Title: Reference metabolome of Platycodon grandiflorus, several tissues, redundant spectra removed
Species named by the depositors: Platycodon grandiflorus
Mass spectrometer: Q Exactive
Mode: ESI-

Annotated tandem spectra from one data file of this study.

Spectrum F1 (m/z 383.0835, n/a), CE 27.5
191.0564 999 C7H11O6- (C6H8O7 lost)
85.0297 108 C4H5O2-
59.0138 60 C2H3O2-
192.0595 56
87.0087 37
71.0138 35
89.0248 30
103.0403 28
93.0349 27
341.1103 27
238.0880 24
73.0297 22
164.1121 22
69.9519 21
309.3610 21
Annotation?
Tentative composition C13H19O13-. Estimated probability 0.65.

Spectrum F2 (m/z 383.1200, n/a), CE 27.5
59.0137 999 C2H3O2-
71.0138 814 C3H3O2-
89.0245 643 C3H5O3-
101.0244 536 C4H5O3-
69.9146 519
113.0241 460 C5H5O3-
73.0295 407 C3H5O2-
69.9187 330
161.0454 299 C6H9O5-
221.0668 243 C8H13O7- (C6H10O5 lost)
179.0566 228 C6H11O6-
143.0357 224 C6H7O4-
311.9900 204
Annotation?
The ion is C14H23O12-. Class: Organooxygen compounds. Estimated probability 0.99.

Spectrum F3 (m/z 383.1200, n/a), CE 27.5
59.0139 999 C2H3O2-
71.0140 535 C3H3O2-
89.0246 517 C3H5O3-
101.0247 413 C4H5O3-
341.1090 410 C12H21O11- (C2H2O lost)
113.0248 255 C5H5O3-
73.0295 217 C3H5O2-
119.0353 215 C4H7O4-
87.0089 208 C3H3O3-
323.0999 159 C12H19O10- (C2H4O2 lost)
179.0564 156 C6H11O6-
161.0460 152 C6H9O5-
134.0472 139
83.0140 123 C4H3O2-
85.0296 112 C4H5O2-
383.1194 97 C14H23O12- (precursor)
130.0877 79
143.0356 78 C6H7O4-
Which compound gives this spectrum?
The ion is C14H23O12-. Estimated probability 1.00.

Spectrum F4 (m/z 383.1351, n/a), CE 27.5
99.0089 999 C4H3O3-
68.9983 351 C3HO2-
59.0139 137 C2H3O2-
89.0246 112 C3H5O3-
71.0139 101 C3H3O2-
137.0246 72 C7H5O3-
73.0295 66 C3H5O2-
101.0246 49 C4H5O3-
93.0348 40 C6H5O-
113.0248 40 C5H5O3-
119.0354 35
100.0126 29
85.0297 23
355.9852 22
What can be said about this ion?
Ion C18H23O9-, likely [M-H]- of C18H24O9; structure open. Estimated probability 0.96.

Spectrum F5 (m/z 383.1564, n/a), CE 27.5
101.0245 999 C4H5O3-
71.0139 821 C3H3O2-
59.0138 680 C2H3O2-
221.1032 665 C9H17O6- (C6H10O5 lost)
113.0245 415 C5H5O3-
85.0296 395 C4H5O2-
161.0458 372 C6H9O5-
383.1572 341 C15H27O11- (precursor)
73.0296 306 C3H5O2-
89.0246 287 C3H5O3-
83.0140 190 C4H3O2-
99.0090 123 C4H3O3-
61.9885 122
119.0354 109 C4H7O4-
55.0188 85 C3H3O-
95.0139 77 C5H3O2-
221.0458 73
179.0565 65 C6H11O6-
Identity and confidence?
The ion is C15H27O11-. Class: Organooxygen compounds. Estimated probability 1.00.

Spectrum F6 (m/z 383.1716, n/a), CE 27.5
179.1080 999 C11H15O2-
123.0454 99 C7H7O2-
59.0139 93 C2H3O2-
180.1113 64
151.1131 53 C10H15O-
97.0659 36
57.0346 32
149.0972 30
164.0844 28
161.0974 26
163.0762 26
95.0505 24
Identity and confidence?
Ion C19H27O8-, likely [M-H]- of C19H28O8; structure open. Estimated probability 0.85.

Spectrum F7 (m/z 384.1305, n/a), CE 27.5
223.0614 999 C11H11O5- (C6H11NO4 lost)
149.0246 520 C8H5O3-
164.0481 450 C9H8O3-•
208.0379 340 C10H8O5-•
179.0716 179 C10H11O3-
193.0142 128 C9H5O5- (C8H17NO4 lost)
59.0138 95 C2H3O2-
121.0295 70 C7H5O2-
152.0116 55
163.0406 55 C9H7O3-
85.0295 53 C4H5O2-
384.1302 50 C17H22NO9- (precursor)
71.0139 47 C3H3O2-
135.0457 36
89.0246 28
222.0768 25
165.0202 22
93.0346 21
Best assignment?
Tentative composition C17H22NO9-. Estimated probability 0.51.

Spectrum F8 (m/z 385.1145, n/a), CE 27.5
223.0614 999 C11H11O5- (C6H10O5 lost)
149.0246 884 C8H5O3-
164.0481 748 C9H8O3-•
179.0716 285 C10H11O3-
208.0377 238 C10H8O5-•
121.0296 127 C7H5O2-
193.0143 93 C9H5O5- (C8H16O5 lost)
68.9559 74
85.0296 69 C4H5O2-
224.0652 64
165.0510 44
163.0406 37
152.0117 35
209.0282 34
150.0281 33
180.0750 20
What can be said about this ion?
Ion C17H21O10-, likely [M-H]- of C17H22O10; structure open. Estimated probability 0.98.
Ranked candidates for C17H22O10 [M-H]-: Sinapic acid O-glucoside, COc1cc(C=CC(=O)O)cc(OC)c1OC1OC(CO)C(O)C(O)C1O, p=0.49; Sinapoylhexoside, COc1cc(C=CC(=O)OC2OC(CO)C(O)C(O)C2O)cc(OC)c1O, p=0.16; something else, p=0.35
